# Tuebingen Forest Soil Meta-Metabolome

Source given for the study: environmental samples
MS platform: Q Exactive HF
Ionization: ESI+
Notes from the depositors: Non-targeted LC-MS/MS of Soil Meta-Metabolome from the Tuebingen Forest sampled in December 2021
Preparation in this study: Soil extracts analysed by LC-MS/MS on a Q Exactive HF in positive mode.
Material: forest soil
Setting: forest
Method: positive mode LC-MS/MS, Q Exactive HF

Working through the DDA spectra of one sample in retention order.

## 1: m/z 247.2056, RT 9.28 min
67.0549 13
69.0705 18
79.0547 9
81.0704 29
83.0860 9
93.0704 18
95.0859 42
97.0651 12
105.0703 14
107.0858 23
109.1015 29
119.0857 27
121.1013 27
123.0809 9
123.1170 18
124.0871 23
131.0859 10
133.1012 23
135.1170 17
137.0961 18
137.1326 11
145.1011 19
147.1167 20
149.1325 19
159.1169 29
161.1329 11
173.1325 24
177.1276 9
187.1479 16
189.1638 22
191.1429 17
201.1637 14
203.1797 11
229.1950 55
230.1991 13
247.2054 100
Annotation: The ion is C17H27O+.
Assigned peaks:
  67.0549 = C5H7+
  69.0705 = C5H9+
  79.0547 = C6H7+
  81.0704 = C6H9+
  83.0860 = C6H11+
  93.0704 = C7H9+
  95.0859 = C7H11+
  97.0651 = C6H9O+
  105.0703 = C8H9+
  107.0858 = C8H11+
  109.1015 = C8H13+
  119.0857 = C9H11+
  123.0809 = C8H11O+
  137.0961 = C9H13O+
  137.1326 = C10H17+
  149.1325 = C11H17+
  161.1329 = C12H17+
  177.1276 = C12H17O+
  187.1479 = C14H19+
  189.1638 = C14H21+
  191.1429 = C13H19O+
  201.1637 = C15H21+
  203.1797 = C15H23+
  229.1950 = C17H25+
  247.2054 = C17H27O+ (precursor)

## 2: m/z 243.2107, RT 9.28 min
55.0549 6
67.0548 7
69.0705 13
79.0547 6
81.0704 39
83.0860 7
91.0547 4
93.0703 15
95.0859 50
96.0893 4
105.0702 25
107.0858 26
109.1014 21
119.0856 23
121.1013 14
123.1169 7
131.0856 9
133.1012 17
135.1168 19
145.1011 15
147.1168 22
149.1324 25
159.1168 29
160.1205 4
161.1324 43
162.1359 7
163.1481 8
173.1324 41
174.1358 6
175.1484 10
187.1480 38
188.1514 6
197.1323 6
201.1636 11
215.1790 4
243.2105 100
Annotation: The ion is C18H27+.
Assigned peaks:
  55.0549 = C4H7+
  67.0548 = C5H7+
  69.0705 = C5H9+
  79.0547 = C6H7+
  81.0704 = C6H9+
  83.0860 = C6H11+
  91.0547 = C7H7+
  93.0703 = C7H9+
  95.0859 = C7H11+
  105.0702 = C8H9+
  107.0858 = C8H11+
  109.1014 = C8H13+
  119.0856 = C9H11+
  149.1324 = C11H17+
  161.1324 = C12H17+
  163.1481 = C12H19+
  175.1484 = C13H19+
  187.1480 = C14H19+
  201.1636 = C15H21+
  215.1790 = C16H23+
  243.2105 = C18H27+ (precursor)

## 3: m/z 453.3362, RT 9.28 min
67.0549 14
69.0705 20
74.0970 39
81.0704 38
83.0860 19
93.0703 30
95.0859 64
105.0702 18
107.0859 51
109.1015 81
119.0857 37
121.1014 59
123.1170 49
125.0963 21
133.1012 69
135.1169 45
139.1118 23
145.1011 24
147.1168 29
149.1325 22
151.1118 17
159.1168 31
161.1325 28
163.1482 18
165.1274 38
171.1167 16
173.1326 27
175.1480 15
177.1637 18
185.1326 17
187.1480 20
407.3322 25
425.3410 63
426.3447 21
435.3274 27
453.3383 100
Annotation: The ion is C30H45O3+.
Assigned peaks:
  67.0549 = C5H7+
  69.0705 = C5H9+
  81.0704 = C6H9+
  83.0860 = C6H11+
  93.0703 = C7H9+
  95.0859 = C7H11+
  105.0702 = C8H9+
  107.0859 = C8H11+
  109.1015 = C8H13+
  119.0857 = C9H11+
  125.0963 = C8H13O+
  139.1118 = C9H15O+
  149.1325 = C11H17+
  151.1118 = C10H15O+
  161.1325 = C12H17+
  163.1482 = C12H19+
  165.1274 = C11H17O+
  171.1167 = C13H15+
  175.1480 = C13H19+
  177.1637 = C13H21+
  185.1326 = C14H17+
  187.1480 = C14H19+
  407.3322 = C29H43O+
  425.3410 = C29H45O2+
  435.3274 = C30H43O2+
  453.3383 = C30H45O3+ (precursor)

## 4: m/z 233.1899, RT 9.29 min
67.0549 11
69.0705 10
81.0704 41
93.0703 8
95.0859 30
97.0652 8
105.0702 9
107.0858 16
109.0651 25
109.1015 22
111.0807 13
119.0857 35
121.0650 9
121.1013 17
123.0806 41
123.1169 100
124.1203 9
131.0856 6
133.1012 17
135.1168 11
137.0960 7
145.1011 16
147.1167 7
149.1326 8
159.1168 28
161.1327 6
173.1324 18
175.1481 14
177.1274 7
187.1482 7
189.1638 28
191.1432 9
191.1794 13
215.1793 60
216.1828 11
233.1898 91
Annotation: The ion is C16H25O+.
Assigned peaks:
  67.0549 = C5H7+
  69.0705 = C5H9+
  81.0704 = C6H9+
  93.0703 = C7H9+
  95.0859 = C7H11+
  97.0652 = C6H9O+
  105.0702 = C8H9+
  107.0858 = C8H11+
  109.0651 = C7H9O+
  109.1015 = C8H13+
  111.0807 = C7H11O+
  119.0857 = C9H11+
  121.0650 = C8H9O+
  123.0806 = C8H11O+
  137.0960 = C9H13O+
  149.1326 = C11H17+
  161.1327 = C12H17+
  175.1481 = C13H19+
  177.1274 = C12H17O+
  187.1482 = C14H19+
  189.1638 = C14H21+
  191.1432 = C13H19O+
  191.1794 = C14H23+
  215.1793 = C16H23+
  233.1898 = C16H25O+ (precursor)

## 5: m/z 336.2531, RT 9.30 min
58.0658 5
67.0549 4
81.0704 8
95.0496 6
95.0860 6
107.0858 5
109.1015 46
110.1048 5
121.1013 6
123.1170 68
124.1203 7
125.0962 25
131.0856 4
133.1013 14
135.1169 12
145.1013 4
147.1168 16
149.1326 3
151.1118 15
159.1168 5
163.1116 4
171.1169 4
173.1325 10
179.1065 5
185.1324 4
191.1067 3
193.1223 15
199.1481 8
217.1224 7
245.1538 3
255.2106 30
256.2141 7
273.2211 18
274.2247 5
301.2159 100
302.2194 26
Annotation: Ion C20H34NO3+, likely [M+NH4]+ of C20H30O3; structure open.
Assigned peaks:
  67.0549 = C5H7+
  81.0704 = C6H9+
  95.0496 = C6H7O+
  95.0860 = C7H11+
  107.0858 = C8H11+
  109.1015 = C8H13+
  125.0962 = C8H13O+
  151.1118 = C10H15O+
  179.1065 = C11H15O2+
  193.1223 = C12H17O2+
  255.2106 = C19H27+
  273.2211 = C19H29O+
  301.2159 = C20H29O2+

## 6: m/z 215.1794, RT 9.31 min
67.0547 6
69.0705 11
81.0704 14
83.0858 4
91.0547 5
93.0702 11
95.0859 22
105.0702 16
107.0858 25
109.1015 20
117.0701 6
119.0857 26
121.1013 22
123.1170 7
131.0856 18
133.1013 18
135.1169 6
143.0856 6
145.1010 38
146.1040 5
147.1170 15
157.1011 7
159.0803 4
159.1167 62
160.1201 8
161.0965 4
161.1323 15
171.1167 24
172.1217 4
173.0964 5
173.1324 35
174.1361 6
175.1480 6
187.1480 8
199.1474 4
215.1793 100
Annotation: The ion is C16H23+.
Assigned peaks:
  67.0547 = C5H7+
  69.0705 = C5H9+
  81.0704 = C6H9+
  83.0858 = C6H11+
  91.0547 = C7H7+
  93.0702 = C7H9+
  95.0859 = C7H11+
  105.0702 = C8H9+
  107.0858 = C8H11+
  109.1015 = C8H13+
  117.0701 = C9H9+
  119.0857 = C9H11+
  143.0856 = C11H11+
  157.1011 = C12H13+
  161.1323 = C12H17+
  171.1167 = C13H15+
  175.1480 = C13H19+
  187.1480 = C14H19+
  215.1793 = C16H23+ (precursor)

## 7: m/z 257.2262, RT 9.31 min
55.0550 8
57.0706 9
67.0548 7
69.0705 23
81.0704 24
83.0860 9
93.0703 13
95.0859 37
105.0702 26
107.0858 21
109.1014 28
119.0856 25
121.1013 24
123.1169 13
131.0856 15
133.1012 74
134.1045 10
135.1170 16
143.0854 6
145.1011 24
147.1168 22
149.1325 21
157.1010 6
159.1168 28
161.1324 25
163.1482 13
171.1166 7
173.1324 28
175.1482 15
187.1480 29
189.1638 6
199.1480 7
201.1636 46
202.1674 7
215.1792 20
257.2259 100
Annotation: The ion is C19H29+.
Assigned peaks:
  55.0550 = C4H7+
  57.0706 = C4H9+
  67.0548 = C5H7+
  69.0705 = C5H9+
  81.0704 = C6H9+
  83.0860 = C6H11+
  93.0703 = C7H9+
  95.0859 = C7H11+
  105.0702 = C8H9+
  107.0858 = C8H11+
  109.1014 = C8H13+
  119.0856 = C9H11+
  143.0854 = C11H11+
  149.1325 = C11H17+
  157.1010 = C12H13+
  161.1324 = C12H17+
  163.1482 = C12H19+
  171.1166 = C13H15+
  175.1482 = C13H19+
  187.1480 = C14H19+
  189.1638 = C14H21+
  199.1480 = C15H19+
  201.1636 = C15H21+
  215.1792 = C16H23+
  257.2259 = C19H29+ (precursor)

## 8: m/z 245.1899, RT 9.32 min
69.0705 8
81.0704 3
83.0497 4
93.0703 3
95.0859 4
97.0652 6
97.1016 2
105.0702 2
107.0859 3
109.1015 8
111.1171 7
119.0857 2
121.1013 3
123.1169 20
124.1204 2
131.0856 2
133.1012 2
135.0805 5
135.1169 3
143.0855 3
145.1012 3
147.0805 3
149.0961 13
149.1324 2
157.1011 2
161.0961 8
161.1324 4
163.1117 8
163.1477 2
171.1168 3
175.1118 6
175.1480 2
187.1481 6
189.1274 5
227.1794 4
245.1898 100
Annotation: The ion is C17H25O+.
Assigned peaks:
  69.0705 = C5H9+
  81.0704 = C6H9+
  83.0497 = C5H7O+
  93.0703 = C7H9+
  95.0859 = C7H11+
  97.0652 = C6H9O+
  97.1016 = C7H13+
  105.0702 = C8H9+
  107.0859 = C8H11+
  109.1015 = C8H13+
  111.1171 = C8H15+
  119.0857 = C9H11+
  135.0805 = C9H11O+
  143.0855 = C11H11+
  147.0805 = C10H11O+
  149.0961 = C10H13O+
  149.1324 = C11H17+
  157.1011 = C12H13+
  161.0961 = C11H13O+
  161.1324 = C12H17+
  163.1117 = C11H15O+
  163.1477 = C12H19+
  171.1168 = C13H15+
  175.1118 = C12H15O+
  175.1480 = C13H19+
  187.1481 = C14H19+
  189.1274 = C13H17O+
  227.1794 = C17H23+
  245.1898 = C17H25O+ (precursor)

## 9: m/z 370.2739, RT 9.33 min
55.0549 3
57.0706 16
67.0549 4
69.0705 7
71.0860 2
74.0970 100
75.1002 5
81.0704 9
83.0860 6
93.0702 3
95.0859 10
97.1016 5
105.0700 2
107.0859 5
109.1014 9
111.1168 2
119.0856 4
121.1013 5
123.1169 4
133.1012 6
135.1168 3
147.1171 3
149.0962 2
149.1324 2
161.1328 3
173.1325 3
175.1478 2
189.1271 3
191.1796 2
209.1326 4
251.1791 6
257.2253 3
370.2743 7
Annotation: The ion is C24H36NO2+.
Assigned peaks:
  57.0706 = C4H9+
  67.0549 = C5H7+
  69.0705 = C5H9+
  74.0970 = C4H12N+
  81.0704 = C6H9+
  83.0860 = C6H11+
  95.0859 = C7H11+
  97.1016 = C7H13+
  107.0859 = C8H11+
  109.1014 = C8H13+
  209.1326 = C16H17+
  251.1791 = C19H23+
  370.2743 = C24H36NO2+ (precursor)

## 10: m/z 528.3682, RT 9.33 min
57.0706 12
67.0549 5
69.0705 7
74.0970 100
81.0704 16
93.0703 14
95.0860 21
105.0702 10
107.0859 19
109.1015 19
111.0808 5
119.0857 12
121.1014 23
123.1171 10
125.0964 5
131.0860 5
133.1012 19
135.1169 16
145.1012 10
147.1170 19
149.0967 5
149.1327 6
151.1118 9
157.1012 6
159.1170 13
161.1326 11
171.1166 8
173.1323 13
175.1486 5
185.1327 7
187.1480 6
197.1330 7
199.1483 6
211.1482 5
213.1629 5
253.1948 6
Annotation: The ion is C32H50NO5+.
Assigned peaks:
  57.0706 = C4H9+
  67.0549 = C5H7+
  69.0705 = C5H9+
  81.0704 = C6H9+
  93.0703 = C7H9+
  95.0860 = C7H11+
  105.0702 = C8H9+
  107.0859 = C8H11+
  109.1015 = C8H13+
  111.0808 = C7H11O+
  119.0857 = C9H11+
  125.0964 = C8H13O+
  149.0967 = C10H13O+
  149.1327 = C11H17+
  151.1118 = C10H15O+
  157.1012 = C12H13+
  161.1326 = C12H17+
  171.1166 = C13H15+
  175.1486 = C13H19+
  185.1327 = C14H17+
  187.1480 = C14H19+
  197.1330 = C15H17+
  199.1483 = C15H19+
  211.1482 = C16H19+
  253.1948 = C19H25+

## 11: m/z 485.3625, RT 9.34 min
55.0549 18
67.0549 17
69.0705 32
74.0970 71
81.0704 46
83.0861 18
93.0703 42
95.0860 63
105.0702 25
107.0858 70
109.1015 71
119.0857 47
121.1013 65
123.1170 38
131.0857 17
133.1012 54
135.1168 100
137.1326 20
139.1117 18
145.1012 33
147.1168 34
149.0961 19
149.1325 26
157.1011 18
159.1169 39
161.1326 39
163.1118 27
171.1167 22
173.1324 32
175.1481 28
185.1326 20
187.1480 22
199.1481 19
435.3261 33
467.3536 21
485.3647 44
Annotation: The ion is C31H49O4+.
Assigned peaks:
  55.0549 = C4H7+
  67.0549 = C5H7+
  69.0705 = C5H9+
  81.0704 = C6H9+
  83.0861 = C6H11+
  93.0703 = C7H9+
  95.0860 = C7H11+
  105.0702 = C8H9+
  107.0858 = C8H11+
  109.1015 = C8H13+
  119.0857 = C9H11+
  137.1326 = C10H17+
  139.1117 = C9H15O+
  149.0961 = C10H13O+
  149.1325 = C11H17+
  157.1011 = C12H13+
  161.1326 = C12H17+
  163.1118 = C11H15O+
  171.1167 = C13H15+
  175.1481 = C13H19+
  185.1326 = C14H17+
  187.1480 = C14H19+
  199.1481 = C15H19+
  435.3261 = C30H43O2+
  467.3536 = C31H47O3+
  485.3647 = C31H49O4+ (precursor)

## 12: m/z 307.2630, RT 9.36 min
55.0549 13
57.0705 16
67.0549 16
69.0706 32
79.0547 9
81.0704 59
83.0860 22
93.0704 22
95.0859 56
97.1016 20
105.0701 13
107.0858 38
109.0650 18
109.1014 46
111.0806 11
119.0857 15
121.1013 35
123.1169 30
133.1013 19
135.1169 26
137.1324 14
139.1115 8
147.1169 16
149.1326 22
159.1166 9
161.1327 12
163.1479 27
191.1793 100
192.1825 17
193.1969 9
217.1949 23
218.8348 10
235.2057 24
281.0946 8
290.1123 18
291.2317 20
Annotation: Ion C20H35O2+, likely [M+H]+ of C20H34O2; structure open.
Assigned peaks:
  55.0549 = C4H7+
  57.0705 = C4H9+
  67.0549 = C5H7+
  69.0706 = C5H9+
  79.0547 = C6H7+
  81.0704 = C6H9+
  83.0860 = C6H11+
  93.0704 = C7H9+
  95.0859 = C7H11+
  97.1016 = C7H13+
  105.0701 = C8H9+
  107.0858 = C8H11+
  109.0650 = C7H9O+
  109.1014 = C8H13+
  111.0806 = C7H11O+
  119.0857 = C9H11+
  137.1324 = C10H17+
  139.1115 = C9H15O+
  149.1326 = C11H17+
  161.1327 = C12H17+
  163.1479 = C12H19+
  191.1793 = C14H23+
  217.1949 = C16H25+
  235.2057 = C16H27O+
  291.2317 = C19H31O2+

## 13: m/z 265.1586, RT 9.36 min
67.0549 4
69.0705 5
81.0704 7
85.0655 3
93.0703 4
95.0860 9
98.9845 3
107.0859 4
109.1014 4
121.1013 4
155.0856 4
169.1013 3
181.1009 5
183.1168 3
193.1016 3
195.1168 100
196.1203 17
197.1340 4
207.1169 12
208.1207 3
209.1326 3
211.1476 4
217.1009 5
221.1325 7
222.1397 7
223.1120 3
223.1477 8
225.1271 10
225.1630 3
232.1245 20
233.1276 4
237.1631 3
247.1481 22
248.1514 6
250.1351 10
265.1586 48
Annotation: The ion is C19H21O+.
Assigned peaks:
  69.0705 = C5H9+
  81.0704 = C6H9+
  95.0860 = C7H11+
  155.0856 = C12H11+
  181.1009 = C14H13+
  195.1168 = C15H15+
  207.1169 = C16H15+
  217.1009 = C17H13+
  221.1325 = C17H17+
  223.1477 = C17H19+
  225.1271 = C16H17O+
  232.1245 = C18H16+•
  247.1481 = C19H19+
  265.1586 = C19H21O+ (precursor)

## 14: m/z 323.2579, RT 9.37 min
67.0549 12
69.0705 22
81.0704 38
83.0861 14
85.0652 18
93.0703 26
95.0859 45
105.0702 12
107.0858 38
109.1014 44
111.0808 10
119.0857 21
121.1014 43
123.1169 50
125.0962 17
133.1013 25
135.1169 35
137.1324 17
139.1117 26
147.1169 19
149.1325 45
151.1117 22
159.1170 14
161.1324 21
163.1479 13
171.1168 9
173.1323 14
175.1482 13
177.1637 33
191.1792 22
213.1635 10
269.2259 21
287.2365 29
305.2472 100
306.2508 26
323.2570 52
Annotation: The ion is C20H35O3+.
Assigned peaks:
  67.0549 = C5H7+
  69.0705 = C5H9+
  81.0704 = C6H9+
  83.0861 = C6H11+
  85.0652 = C5H9O+
  93.0703 = C7H9+
  95.0859 = C7H11+
  105.0702 = C8H9+
  107.0858 = C8H11+
  109.1014 = C8H13+
  111.0808 = C7H11O+
  119.0857 = C9H11+
  125.0962 = C8H13O+
  137.1324 = C10H17+
  139.1117 = C9H15O+
  149.1325 = C11H17+
  151.1117 = C10H15O+
  161.1324 = C12H17+
  163.1479 = C12H19+
  171.1168 = C13H15+
  175.1482 = C13H19+
  177.1637 = C13H21+
  191.1792 = C14H23+
  269.2259 = C20H29+
  287.2365 = C20H31O+
  305.2472 = C20H33O2+
  323.2570 = C20H35O3+ (precursor)

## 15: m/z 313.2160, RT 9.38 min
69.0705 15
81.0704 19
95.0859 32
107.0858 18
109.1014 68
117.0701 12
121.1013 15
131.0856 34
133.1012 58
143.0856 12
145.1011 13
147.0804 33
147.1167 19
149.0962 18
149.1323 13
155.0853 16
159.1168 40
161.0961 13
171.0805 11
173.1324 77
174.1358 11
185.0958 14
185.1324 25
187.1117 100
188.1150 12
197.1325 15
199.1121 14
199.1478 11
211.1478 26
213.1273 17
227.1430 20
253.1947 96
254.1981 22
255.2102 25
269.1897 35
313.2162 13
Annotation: The ion is C21H29O2+.
Assigned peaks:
  69.0705 = C5H9+
  81.0704 = C6H9+
  95.0859 = C7H11+
  107.0858 = C8H11+
  109.1014 = C8H13+
  117.0701 = C9H9+
  143.0856 = C11H11+
  147.0804 = C10H11O+
  149.0962 = C10H13O+
  149.1323 = C11H17+
  155.0853 = C12H11+
  161.0961 = C11H13O+
  171.0805 = C12H11O+
  185.0958 = C13H13O+
  185.1324 = C14H17+
  187.1117 = C13H15O+
  197.1325 = C15H17+
  199.1121 = C14H15O+
  199.1478 = C15H19+
  211.1478 = C16H19+
  213.1273 = C15H17O+
  227.1430 = C16H19O+
  253.1947 = C19H25+
  255.2102 = C19H27+
  269.1897 = C19H25O+
  313.2162 = C21H29O2+ (precursor)
Possible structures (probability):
  COC(=O)C1(C)CCCC2(C)c3ccc(C(C)C)cc3C(O)CC12 as [M+H-H2O]+ (14%)
  COC1CC2C(C)(C(=O)O)CCCC2(C)c2ccc(C(C)C)cc21 as [M+H-H2O]+ (4%)
  COC(=O)C12CCCC(C)(C)C1C=Cc1cc(C(C)C)ccc12 as [M+H]+ (4%)
  other (78%)

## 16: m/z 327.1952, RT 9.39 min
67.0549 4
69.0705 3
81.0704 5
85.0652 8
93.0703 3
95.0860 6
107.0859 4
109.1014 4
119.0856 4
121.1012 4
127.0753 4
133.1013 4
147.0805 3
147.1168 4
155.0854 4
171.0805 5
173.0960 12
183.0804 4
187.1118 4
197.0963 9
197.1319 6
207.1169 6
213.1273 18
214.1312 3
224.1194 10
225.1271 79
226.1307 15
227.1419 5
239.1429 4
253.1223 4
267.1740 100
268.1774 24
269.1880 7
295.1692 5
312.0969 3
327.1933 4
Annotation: The ion is C21H27O3+.
Assigned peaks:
  81.0704 = C6H9+
  85.0652 = C5H9O+
  95.0860 = C7H11+
  107.0859 = C8H11+
  109.1014 = C8H13+
  155.0854 = C12H11+
  171.0805 = C12H11O+
  173.0960 = C12H13O+
  187.1118 = C13H15O+
  197.0963 = C14H13O+
  197.1319 = C15H17+
  207.1169 = C16H15+
  213.1273 = C15H17O+
  224.1194 = C16H16O+•
  225.1271 = C16H17O+
  239.1429 = C17H19O+
  267.1740 = C19H23O+
  295.1692 = C20H23O2+
  327.1933 = C21H27O3+ (precursor)
Possible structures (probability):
  COC(=O)C1(C)CCCC2(C)C1=CC(=O)c1cc(C(C)C)ccc12 as [M+H]+ (44%)
  COC(=O)C1(C)CCCC2(C)c3ccc(C(C)C)cc3C(=O)C(O)C12 as [M+H-H2O]+ (16%)
  other (40%)

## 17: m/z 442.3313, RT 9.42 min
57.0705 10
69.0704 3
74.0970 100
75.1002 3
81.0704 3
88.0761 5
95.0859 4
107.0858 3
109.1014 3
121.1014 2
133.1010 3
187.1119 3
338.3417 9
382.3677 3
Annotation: The ion is C28H44NO3+.
Assigned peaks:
  57.0705 = C4H9+

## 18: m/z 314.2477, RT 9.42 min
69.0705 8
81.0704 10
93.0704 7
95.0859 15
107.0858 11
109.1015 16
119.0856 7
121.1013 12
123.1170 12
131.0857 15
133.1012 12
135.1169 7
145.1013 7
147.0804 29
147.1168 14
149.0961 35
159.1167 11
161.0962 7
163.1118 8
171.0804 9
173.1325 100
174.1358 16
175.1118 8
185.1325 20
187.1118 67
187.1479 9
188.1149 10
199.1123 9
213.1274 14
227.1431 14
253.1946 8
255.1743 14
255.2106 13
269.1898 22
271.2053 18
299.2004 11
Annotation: The ion is C21H32NO+.
Assigned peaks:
  69.0705 = C5H9+
  81.0704 = C6H9+
  93.0704 = C7H9+
  95.0859 = C7H11+
  107.0858 = C8H11+
  109.1015 = C8H13+
  119.0856 = C9H11+
  147.0804 = C10H11O+
  149.0961 = C10H13O+
  161.0962 = C11H13O+
  163.1118 = C11H15O+
  171.0804 = C12H11O+
  175.1118 = C12H15O+
  185.1325 = C14H17+
  187.1118 = C13H15O+
  187.1479 = C14H19+
  199.1123 = C14H15O+
  213.1274 = C15H17O+
  227.1431 = C16H19O+
  253.1946 = C19H25+
  255.1743 = C18H23O+
  255.2106 = C19H27+
  269.1898 = C19H25O+
  271.2053 = C19H27O+
